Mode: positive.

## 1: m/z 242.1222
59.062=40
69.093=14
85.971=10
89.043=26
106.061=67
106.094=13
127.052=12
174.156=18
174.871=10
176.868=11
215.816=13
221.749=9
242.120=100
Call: Unassigned. Elutes at 13.1 min.

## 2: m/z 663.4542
114.926=7
327.078=6 C18H16O4P+
439.195=17
468.087=4
495.264=100 C30H40O4P+
495.363=8
495.533=3
496.277=6
551.327=87 C34H48O4P+
551.436=5
552.333=4
607.387=57
607.493=6
641.261=4
Call: Tris(2,4-di-tert-butylphenyl)phosphate, CC(C)(C)c1ccc(OP(=O)(Oc2ccc(C(C)(C)C)cc2C(C)(C)C)Oc2ccc(C(C)(C)C)cc2C(C)(C)C)c(C(C)(C)C)c1; C42H63O4P, [M+H]+. No standard was run. Class: Organic phosphoric acids and derivatives. Estimated probability 0.90. Elutes at 11.3 min.
Chance of each structure for C42H63O4P [M+H]+: Tris(2,4-di-tert-butylphenyl)phosphate, CC(C)(C)c1ccc(OP(=O)(Oc2ccc(C(C)(C)C)cc2C(C)(C)C)Oc2ccc(C(C)(C)C)cc2C(C)(C)C)c(C(C)(C)C)c1 (90%); not listed (10%)

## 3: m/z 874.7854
149.134=9
263.229=8
265.261=7
313.262=15
551.491=11
575.511=78
576.479=7
577.520=46
601.519=100 C39H69O4+
602.521=10
603.528=16
604.515=6
857.774=10
874.779=10 precursor
Call: Ion formula C55H104NO6+; adduct and structure open. Class: Glycerolipids. Estimated probability 1.00. Elutes at 10.8 min.

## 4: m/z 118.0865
52.049=21
58.066=100 C3H8N+
59.075=50
101.038=20
Call: Ion formula C5H12NO2+; adduct and structure open. Class: Carboxylic acids and derivatives. Estimated probability 1.00. Elutes at 14.0 min.

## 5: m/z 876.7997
71.088=19
85.097=5
109.097=12
575.512=8
576.492=5
577.514=100
577.710=5
579.501=7
602.517=11
603.532=59 C39H71O4+
604.515=9
605.546=5 C39H73O4+
715.602=7
733.724=6
Call: Level 3: TG 52:2 | C55H102O6 | [M+NH4]+. Elutes at 12.2 min.

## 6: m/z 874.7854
172.874=20
239.232=17
245.231=18
263.238=20
313.269=13
575.503=100 C37H67O4+
575.589=18
577.526=58
577.656=6
601.519=65 C39H69O4+
602.519=9
603.534=12 C39H71O4+
609.872=8
708.360=16
Call: Level 3: TG 52:3 | C55H100O6 | [M+NH4]+. Elutes at 12.0 min.

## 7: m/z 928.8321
83.079=6
109.104=8
192.183=7
245.225=13 C18H29+
265.252=6 C18H33O+
601.525=39
602.528=6
603.546=14
629.546=100 C41H73O4+
630.532=6
631.562=60 C41H75O4+
631.691=7
911.814=12
928.844=7
Call: Ion formula C59H110NO6+; adduct and structure open. Class: Glycerolipids. Estimated probability 1.00. Elutes at 10.9 min.

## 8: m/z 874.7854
62.976=8
67.055=9 C5H7+
179.181=10
311.122=14
575.500=61 C37H67O4+
575.574=15 C39H75O2+
576.499=6 C36H66NO4+
577.514=100
577.631=7
578.519=9
601.515=29 C39H69O4+
603.534=35 C39H71O4+
603.734=7
867.788=14
Call: Level 3: TG 52:3 | C55H100O6 | [M+NH4]+. Elutes at 10.9 min.

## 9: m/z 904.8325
57.067=8
250.918=9
445.309=8
577.522=9
602.506=8
603.530=100
604.556=7
605.550=81 C39H73O4+
606.541=7 C38H72NO4+
607.581=11
607.697=11
631.563=11 C41H75O4+
790.035=8
887.807=10
Call: [M+NH4]+ of TG 54:2, C57H106O6 (rule-based lipid annotation). Elutes at 11.4 min.

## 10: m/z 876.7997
107.858=20
111.118=19
133.075=17
164.159=18
265.235=17
575.474=71
576.514=16
577.518=100 C37H69O4+
578.499=24
578.615=21
595.461=29
602.560=14 C40H74O3+•
603.531=47 C39H71O4+
606.398=20
Call: [M+NH4]+ of TG 52:2, C55H102O6 (rule-based lipid annotation). Sum composition; the individual chains are not resolved. Elutes at 12.3 min.

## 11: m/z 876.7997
69.067=28
83.086=16 C6H11+
95.089=12
265.254=14
339.303=17 C25H39+
341.288=13
518.836=11
576.503=21
577.514=100
578.524=16
579.539=23
602.521=27
603.529=80
876.796=10 precursor
Call: Lipid: TG 52:2 (C55H102O6, [M+NH4]+). Elutes at 12.0 min.

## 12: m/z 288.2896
43.054=100 C3H7+
44.053=10
54.033=12 C3H4N+
57.070=36 C4H9+
68.052=18
68.086=7
98.087=9
106.086=25 C4H12NO2+
107.079=6
127.949=12
184.187=6
185.160=6
197.078=5
268.718=6
Call: Ion formula C17H38NO2+; adduct and structure open. Estimated probability 0.94. Elutes at 12.1 min.
Chance of each structure for C17H34O2 [M+NH4]+: Methyl hexadecanoate, CCCCCCCCCCCCCCCC(=O)OC (29%); not listed (71%)

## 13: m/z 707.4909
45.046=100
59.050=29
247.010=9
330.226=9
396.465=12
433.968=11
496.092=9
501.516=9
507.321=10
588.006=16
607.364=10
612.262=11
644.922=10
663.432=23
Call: Unassigned. Elutes at 11.5 min.

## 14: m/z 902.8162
145.941=6
235.202=5
265.242=9
458.464=5
577.508=6
601.520=5
603.534=100 C39H71O4+
604.536=18
605.559=16
606.076=5
631.560=9
790.458=5
885.781=6
902.807=5 precursor
Call: triacylglycerol; TG 54:3; C57H104O6; [M+NH4]+. Elutes at 11.2 min.

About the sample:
Organism: Rattus norvegicus
Sample: group: pooled sample per diet group; treatment: control diet (Amioca starch, no resistant starch); material: plasma; method: lipidomics CSH MS/MS positive
Title: Metabolomics Workbench ST000343 - GNPS - Modification of metabolites by gut microbiota in response to diet
